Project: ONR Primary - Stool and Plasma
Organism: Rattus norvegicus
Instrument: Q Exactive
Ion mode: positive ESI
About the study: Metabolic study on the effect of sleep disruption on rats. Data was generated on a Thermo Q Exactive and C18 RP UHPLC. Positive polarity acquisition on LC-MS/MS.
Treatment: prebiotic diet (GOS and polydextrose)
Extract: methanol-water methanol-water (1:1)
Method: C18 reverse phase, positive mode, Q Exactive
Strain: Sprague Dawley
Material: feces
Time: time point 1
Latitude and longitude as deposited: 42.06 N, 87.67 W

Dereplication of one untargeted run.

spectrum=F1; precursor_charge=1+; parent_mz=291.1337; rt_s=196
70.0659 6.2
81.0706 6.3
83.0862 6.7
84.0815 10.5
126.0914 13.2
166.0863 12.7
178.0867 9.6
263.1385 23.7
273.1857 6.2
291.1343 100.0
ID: Tentative composition C15H19N2O4+. Confidence 0.82.
Assigned peaks: 291.1343 C15H19N2O4+ (precursor); 263.1385 C14H19N2O3+ loss of CO; 178.0867 C10H12NO2+ loss of C5H7NO2; 166.0863 C9H12NO2+ loss of C6H7NO2; 126.0914 C7H12NO+ loss of C8H7NO3; 84.0815 C5H10N+; 83.0862 C6H11+; 81.0706 C6H9+; 70.0659 C4H8N+

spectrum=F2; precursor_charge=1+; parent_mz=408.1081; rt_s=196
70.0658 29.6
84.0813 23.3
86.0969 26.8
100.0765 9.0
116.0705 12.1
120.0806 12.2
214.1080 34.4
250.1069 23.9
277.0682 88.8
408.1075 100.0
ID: Ion C17H23NNaO7S+, likely [M+Na]+ of C17H23NO7S; structure open. Likely class: Carboxylic acids and derivatives. Another ion of the same compound would help confirm this. Confidence 0.91.
Assigned peaks: 408.1075 C17H23NNaO7S+ (precursor); 277.0682 C12H14NaO6+ loss of C5H9NOS; 250.1069 C13H16NO4+ loss of C4H7NaO3S; 214.1080 C10H16NO4+ loss of C7H7NaO3S; 120.0806 C8H10N+; 116.0705 C5H10NO2+; 100.0765 C5H10NO+; 86.0969 C5H12N+; 84.0813 C5H10N+; 70.0658 C4H8N+

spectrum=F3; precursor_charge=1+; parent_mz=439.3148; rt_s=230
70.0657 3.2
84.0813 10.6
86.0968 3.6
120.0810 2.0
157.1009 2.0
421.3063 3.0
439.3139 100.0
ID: Composition C22H44N2NaO5+; not identified further. Another ion of the same compound would help confirm this. Confidence 0.96.
Assigned peaks: 439.3139 C22H44N2NaO5+ (precursor); 157.1009 C12H13+; 120.0810 C8H10N+; 86.0968 C5H12N+; 84.0813 C5H10N+; 70.0657 C4H8N+
